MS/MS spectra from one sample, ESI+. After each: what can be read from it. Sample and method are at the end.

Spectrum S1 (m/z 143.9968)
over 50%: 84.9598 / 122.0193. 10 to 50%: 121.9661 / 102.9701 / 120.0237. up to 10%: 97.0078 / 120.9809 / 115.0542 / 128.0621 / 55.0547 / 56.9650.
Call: Unknown. Retention time: 195 s.

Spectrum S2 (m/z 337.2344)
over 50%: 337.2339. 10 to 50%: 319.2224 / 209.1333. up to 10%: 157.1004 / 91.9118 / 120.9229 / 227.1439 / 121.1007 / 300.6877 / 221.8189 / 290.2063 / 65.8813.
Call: Unknown. Retention time: 289 s.

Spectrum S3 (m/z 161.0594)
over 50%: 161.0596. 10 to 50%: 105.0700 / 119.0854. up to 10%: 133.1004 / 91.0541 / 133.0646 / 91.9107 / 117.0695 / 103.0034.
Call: Ion formula C10H9O2+; adduct and structure open. Retention time: 227 s.
Peaks:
  161.0596 C10H9O2+ precursor
  133.0646 C9H9O+
  117.0695 C9H9+
  105.0700 C8H9+
  91.0541 C7H7+

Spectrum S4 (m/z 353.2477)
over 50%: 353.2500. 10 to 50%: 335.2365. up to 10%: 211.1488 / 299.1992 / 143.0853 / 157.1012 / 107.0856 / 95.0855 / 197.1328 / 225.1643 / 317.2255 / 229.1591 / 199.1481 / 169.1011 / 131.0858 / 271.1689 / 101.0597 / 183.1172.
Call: No annotation. Retention time: 253 s.

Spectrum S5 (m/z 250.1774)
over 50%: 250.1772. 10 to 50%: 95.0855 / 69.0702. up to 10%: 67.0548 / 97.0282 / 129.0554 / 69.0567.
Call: Ion formula C13H25NNaO2+; adduct and structure open. This ion alone may not settle the call. Retention time: 279 s.
Peaks:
  250.1772 C13H25NNaO2+ precursor
  97.0282 C5H5O2+
  95.0855 C7H11+
  69.0702 C5H9+
  67.0548 C5H7+

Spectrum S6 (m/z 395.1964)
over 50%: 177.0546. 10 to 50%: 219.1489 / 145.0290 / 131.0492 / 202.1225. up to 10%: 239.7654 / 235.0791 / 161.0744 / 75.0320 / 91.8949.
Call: Likely formula C23H26N2O4 ([M+H]+, ion C23H27N2O4+). Likely class: Cinnamic acids and derivatives. Retention time: 259 s.
Peaks:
  219.1489 C13H19N2O+
  202.1225 C13H16NO+
  177.0546 C10H9O3+
  145.0290 C9H5O2+
  131.0492 C9H7O+
Chance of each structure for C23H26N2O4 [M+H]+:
  COc1cc(C=CC(=O)N(CCCCN)C(=O)C=Cc2ccccc2)ccc1O (in silico) (0.09)
  COc1cc(C=CC(O)=NCCCCNC(=O)C=Cc2ccccc2)ccc1O (in silico) (0.05)
  none of these (0.86)

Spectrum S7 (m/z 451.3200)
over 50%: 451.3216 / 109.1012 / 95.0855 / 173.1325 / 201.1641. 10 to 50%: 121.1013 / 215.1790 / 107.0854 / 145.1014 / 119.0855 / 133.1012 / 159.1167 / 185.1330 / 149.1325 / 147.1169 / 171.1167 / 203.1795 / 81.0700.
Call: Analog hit: a known compound | CC(=CCCC(C)C1CCC2(C)C3=CCC4C(C)(C)C(=O)CCC4(C)C3CCC12C)C(=O)O | [M+H]+ | delta -4.0313 | -H4. So [M+H]+ of C30H42O3. Likely change: four fewer hydrogens (two more double bonds or rings). The formula is firmer than the structure. Retention time: 337 s.
Peaks:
  451.3216 C30H43O3+ precursor
  215.1790 C16H23+
  203.1795 C15H23+
  201.1641 C15H21+
  185.1330 C14H17+
  173.1325 C13H17+
  171.1167 C13H15+
  159.1167 C12H15+
  149.1325 C11H17+
  147.1169 C11H15+
  145.1014 C11H13+
  133.1012 C10H13+
  121.1013 C9H13+
  119.0855 C9H11+
  109.1012 C8H13+
  107.0854 C8H11+
  95.0855 C7H11+
  81.0700 C6H9+

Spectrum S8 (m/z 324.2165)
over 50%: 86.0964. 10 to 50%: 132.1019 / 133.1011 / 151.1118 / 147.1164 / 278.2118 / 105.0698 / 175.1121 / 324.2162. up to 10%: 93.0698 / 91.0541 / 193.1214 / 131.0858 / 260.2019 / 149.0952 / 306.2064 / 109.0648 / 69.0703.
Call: Putatively JA-L-Ile (C18H29NO4, [M+H]+): CCC=CCC1C(=O)CCC1CC(=O)NC(C(=O)O)C(C)CC Regioisomers cannot be ruled out by MS2. Class: Carboxylic acids and derivatives. Retention time: 199 s.
Peaks:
  324.2162 C18H30NO4+ precursor
  306.2064 C18H28NO3+
  278.2118 C17H28NO2+
  260.2019 C17H26NO+
  193.1214 C12H17O2+
  175.1121 C12H15O+
  151.1118 C10H15O+
  149.0952 C10H13O+
  147.1164 C11H15+
  133.1011 C10H13+
  132.1019 C6H14NO2+
  131.0858 C10H11+
  109.0648 C7H9O+
  105.0698 C8H9+
  93.0698 C7H9+
  91.0541 C7H7+
  86.0964 C5H12N+
  69.0703 C5H9+

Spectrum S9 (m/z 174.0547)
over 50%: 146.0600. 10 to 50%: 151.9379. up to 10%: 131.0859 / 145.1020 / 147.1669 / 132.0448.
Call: Ion formula C10H8NO2+; adduct and structure open. Retention time: 354 s.
Peaks:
  146.0600 C9H8NO+
Chance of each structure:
  (2-oxo-2,3-dihydro-1H-indol-3-yl)acetic acid, O=C(O)CC1C(O)=Nc2ccccc21 as [M+H-H2O]+ (0.26)
  N-Phenylmaleimide, O=C1C=CC(=O)N1c1ccccc1 as [M+H]+ (0.04)
  none of these (0.70)

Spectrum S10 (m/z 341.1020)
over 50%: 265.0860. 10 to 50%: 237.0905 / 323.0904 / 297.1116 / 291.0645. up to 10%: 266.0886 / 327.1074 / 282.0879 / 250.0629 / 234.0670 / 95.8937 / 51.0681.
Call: Likely formula C19H16O6 ([M+H]+, ion C19H17O6+). Retention time: 184 s.
Peaks:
  323.0904 C19H15O5+
  297.1116 C18H17O4+
  291.0645 C18H11O4+
  265.0860 C17H13O3+
  237.0905 C16H13O2+

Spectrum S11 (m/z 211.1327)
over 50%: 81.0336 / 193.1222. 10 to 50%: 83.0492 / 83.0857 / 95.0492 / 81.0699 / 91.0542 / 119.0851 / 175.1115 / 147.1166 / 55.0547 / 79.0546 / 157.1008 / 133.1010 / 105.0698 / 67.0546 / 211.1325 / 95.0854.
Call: Ion formula C12H19O3+; adduct and structure open. Retention time: 280 s.
Peaks:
  211.1325 C12H19O3+ precursor
  193.1222 C12H17O2+
  175.1115 C12H15O+
  157.1008 C12H13+
  147.1166 C11H15+
  133.1010 C10H13+
  119.0851 C9H11+
  105.0698 C8H9+
  95.0854 C7H11+
  95.0492 C6H7O+
  91.0542 C7H7+
  83.0857 C6H11+
  83.0492 C5H7O+
  81.0699 C6H9+
  81.0336 C5H5O+
  79.0546 C6H7+
  67.0546 C5H7+
  55.0547 C4H7+

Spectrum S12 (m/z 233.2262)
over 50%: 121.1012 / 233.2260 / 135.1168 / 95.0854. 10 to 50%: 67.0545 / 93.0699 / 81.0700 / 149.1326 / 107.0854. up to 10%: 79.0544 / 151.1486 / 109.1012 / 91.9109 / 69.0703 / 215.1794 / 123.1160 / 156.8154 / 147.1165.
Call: Ion formula C17H29+; adduct and structure open. Retention time: 418 s.
Peaks:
  233.2260 C17H29+ precursor
  151.1486 C11H19+
  149.1326 C11H17+
  147.1165 C11H15+
  135.1168 C10H15+
  123.1160 C9H15+
  121.1012 C9H13+
  109.1012 C8H13+
  107.0854 C8H11+
  95.0854 C7H11+
  93.0699 C7H9+
  81.0700 C6H9+
  79.0544 C6H7+
  69.0703 C5H9+
  67.0545 C5H7+

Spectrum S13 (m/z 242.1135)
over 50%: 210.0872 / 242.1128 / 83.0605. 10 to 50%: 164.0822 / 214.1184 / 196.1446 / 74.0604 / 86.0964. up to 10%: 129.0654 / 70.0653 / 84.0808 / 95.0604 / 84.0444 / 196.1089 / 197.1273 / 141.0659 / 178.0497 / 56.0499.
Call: Tentative composition C10H16N3O4+. Likely class: Carboxylic acids and derivatives. Retention time: 29 s.
Peaks:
  242.1128 C10H16N3O4+ precursor
  214.1184 C9H16N3O3+
  210.0872 C9H12N3O3+
  196.1089 C9H14N3O2+
  164.0822 C8H10N3O+
  129.0654 C5H9N2O2+
  95.0604 C5H7N2+
  86.0964 C5H12N+
  84.0808 C5H10N+
  84.0444 C4H6NO+
  83.0605 C4H7N2+
  74.0604 C3H8NO+
  70.0653 C4H8N+
Chance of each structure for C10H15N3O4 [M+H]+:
  COCCC(=O)NC(Cc1cnc[nH]1)C(=O)O (0.49)
  none of these (0.51)

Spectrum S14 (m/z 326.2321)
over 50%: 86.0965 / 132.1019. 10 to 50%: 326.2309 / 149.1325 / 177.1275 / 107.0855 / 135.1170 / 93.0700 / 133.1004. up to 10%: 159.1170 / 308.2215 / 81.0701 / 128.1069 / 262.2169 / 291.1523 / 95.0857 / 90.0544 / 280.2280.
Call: Ion formula C18H32NO4+; adduct and structure open. Likely class: Carboxylic acids and derivatives. Retention time: 271 s.
Peaks:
  326.2309 C18H32NO4+ precursor
  308.2215 C18H30NO3+
  280.2280 C17H30NO2+
  262.2169 C17H28NO+
  177.1275 C12H17O+
  159.1170 C12H15+
  149.1325 C11H17+
  135.1170 C10H15+
  133.1004 C10H13+
  132.1019 C6H14NO2+
  128.1069 C7H14NO+
  107.0855 C8H11+
  95.0857 C7H11+
  93.0700 C7H9+
  90.0544 C3H8NO2+
  86.0965 C5H12N+
  81.0701 C6H9+
Chance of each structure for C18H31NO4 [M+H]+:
  N-<9,10-dihydrojasmonoyl>-(S)-isoleucine, CCCCCC1C(=O)CCC1CC(=O)NC(C(=O)O)C(C)CC (0.21)
  none of these (0.79)

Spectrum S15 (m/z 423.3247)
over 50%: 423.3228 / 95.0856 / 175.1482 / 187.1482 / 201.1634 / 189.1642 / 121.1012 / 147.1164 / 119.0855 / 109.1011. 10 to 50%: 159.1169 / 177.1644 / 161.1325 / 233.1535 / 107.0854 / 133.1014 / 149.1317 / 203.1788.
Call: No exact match. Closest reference: Ursolic acid, CC1CCC2(C(=O)O)CCC3(C)C(=CCC4C5(C)CCC(O)C(C)(C)C5CCC43C)C2C1C ([M+H-H2O]+ 439.3571), shifted by -16.0313 (-CH4). That gives C29H43O2+. The formula is firmer than the structure. Retention time: 346 s.
Peaks:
  423.3228 C29H43O2+ precursor
  233.1535 C15H21O2+
  203.1788 C15H23+
  201.1634 C15H21+
  189.1642 C14H21+
  187.1482 C14H19+
  177.1644 C13H21+
  175.1482 C13H19+
  161.1325 C12H17+
  159.1169 C12H15+
  149.1317 C11H17+
  147.1164 C11H15+
  133.1014 C10H13+
  121.1012 C9H13+
  119.0855 C9H11+
  109.1011 C8H13+
  107.0854 C8H11+
  95.0856 C7H11+

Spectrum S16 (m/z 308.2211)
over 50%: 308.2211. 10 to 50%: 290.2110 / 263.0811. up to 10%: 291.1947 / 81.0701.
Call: Ion formula C18H30NO3+; adduct and structure open. Retention time: 238 s.
Peaks:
  308.2211 C18H30NO3+ precursor
  291.1947 C18H27O3+
  290.2110 C18H28NO2+
  81.0701 C6H9+
Chance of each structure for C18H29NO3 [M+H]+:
  O=C(O)CC1(CN2CC3(CCCCC3)CC2=O)CCCCC1 (0.17)
  none of these (0.83)

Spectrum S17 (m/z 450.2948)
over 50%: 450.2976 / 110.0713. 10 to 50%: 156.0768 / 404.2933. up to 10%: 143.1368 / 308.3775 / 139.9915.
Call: Likely formula C24H39N3O5 ([M+H]+, ion C24H40N3O5+). Likely class: Carboxylic acids and derivatives. Retention time: 233 s.
Peaks:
  450.2976 C24H40N3O5+ precursor
  156.0768 C6H10N3O2+
  110.0713 C5H8N3+

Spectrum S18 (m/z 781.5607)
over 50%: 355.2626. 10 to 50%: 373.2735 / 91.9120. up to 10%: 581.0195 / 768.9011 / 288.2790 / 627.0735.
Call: Ion formula C48H77O8+; adduct and structure open. Likely class: Steroids and steroid derivatives. Retention time: 258 s.
Peaks:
  373.2735 C24H37O3+
  355.2626 C24H35O2+

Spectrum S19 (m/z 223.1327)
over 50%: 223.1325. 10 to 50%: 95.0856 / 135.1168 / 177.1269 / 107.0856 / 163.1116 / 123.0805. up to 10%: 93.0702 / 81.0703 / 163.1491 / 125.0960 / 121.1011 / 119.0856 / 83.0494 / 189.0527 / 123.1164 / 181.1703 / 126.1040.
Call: Ion formula C13H19O3+; adduct and structure open. Retention time: 144 s.
Peaks:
  223.1325 C13H19O3+ precursor
  177.1269 C12H17O+
  163.1116 C11H15O+
  135.1168 C10H15+
  125.0960 C8H13O+
  123.1164 C9H15+
  123.0805 C8H11O+
  121.1011 C9H13+
  119.0856 C9H11+
  107.0856 C8H11+
  95.0856 C7H11+
  93.0702 C7H9+
  83.0494 C5H7O+
  81.0703 C6H9+

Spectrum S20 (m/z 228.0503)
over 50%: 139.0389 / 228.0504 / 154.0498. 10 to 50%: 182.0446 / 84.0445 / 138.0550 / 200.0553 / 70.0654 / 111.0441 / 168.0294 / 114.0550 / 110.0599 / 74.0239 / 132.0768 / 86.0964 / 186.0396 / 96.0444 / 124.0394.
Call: Tentative composition C9H10NO6+. Retention time: 30 s.
Peaks:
  228.0504 C9H10NO6+ precursor
  200.0553 C8H10NO5+
  186.0396 C7H8NO5+
  182.0446 C8H8NO4+
  168.0294 C7H6NO4+
  154.0498 C7H8NO3+
  139.0389 C7H7O3+
  138.0550 C7H8NO2+
  124.0394 C6H6NO2+
  114.0550 C5H8NO2+
  111.0441 C6H7O2+
  110.0599 C6H8NO+
  96.0444 C5H6NO+
  84.0445 C4H6NO+
  74.0239 C2H4NO2+

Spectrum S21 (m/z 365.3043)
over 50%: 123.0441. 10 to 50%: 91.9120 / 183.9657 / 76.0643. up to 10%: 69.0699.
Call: Ion formula C23H41O3+; adduct and structure open. Retention time: 366 s.
Peaks:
  123.0441 C7H7O2+
  69.0699 C5H9+
Chance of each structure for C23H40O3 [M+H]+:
  3-(13-butoxytridecyl)benzene-1,2-diol, CCCCOCCCCCCCCCCCCCc1cccc(O)c1O (0.08)
  3-(10-heptoxydecyl)benzene-1,2-diol, CCCCCCCOCCCCCCCCCCc1cccc(O)c1O (0.08)
  3-(7-decoxyheptyl)benzene-1,2-diol, CCCCCCCCCCOCCCCCCCc1cccc(O)c1O (0.06)
  5-[(2R)-2-hydroxyheptadecyl]benzene-1,3-diol, CCCCCCCCCCCCCCCC(O)Cc1cc(O)cc(O)c1 (0.05)
  CC(O)CCCCCCCCCCCCCCCc1cccc(O)c1O (in silico) (0.03)
  none of these (0.70)

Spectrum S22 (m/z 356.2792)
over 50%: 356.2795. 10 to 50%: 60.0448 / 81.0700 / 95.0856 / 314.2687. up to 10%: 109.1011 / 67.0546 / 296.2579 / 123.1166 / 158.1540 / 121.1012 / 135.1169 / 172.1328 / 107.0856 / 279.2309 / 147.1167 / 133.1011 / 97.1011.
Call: Ion formula C20H38NO4+; adduct and structure open. Retention time: 320 s.
Peaks:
  356.2795 C20H38NO4+ precursor
  314.2687 C18H36NO3+
  296.2579 C18H34NO2+
  279.2309 C18H31O2+
  172.1328 C9H18NO2+
  158.1540 C9H20NO+
  147.1167 C11H15+
  135.1169 C10H15+
  133.1011 C10H13+
  123.1166 C9H15+
  121.1012 C9H13+
  109.1011 C8H13+
  107.0856 C8H11+
  97.1011 C7H13+
  95.0856 C7H11+
  81.0700 C6H9+
  67.0546 C5H7+
  60.0448 C2H6NO+

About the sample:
Sample origin: Mus musculus
Acquired on: Q Exactive
Setting: chronic disruption of rhythms
Treatment: vehicle (borate-buffered saline)
Material: feces
Social defeat: SHC
Time: day 48
Method: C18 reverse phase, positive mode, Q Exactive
Strain: C57BL/6N
Latitude and longitude as deposited: 40.10 N, 107.25 W
Study: ONR Primary - Stool
MassIVE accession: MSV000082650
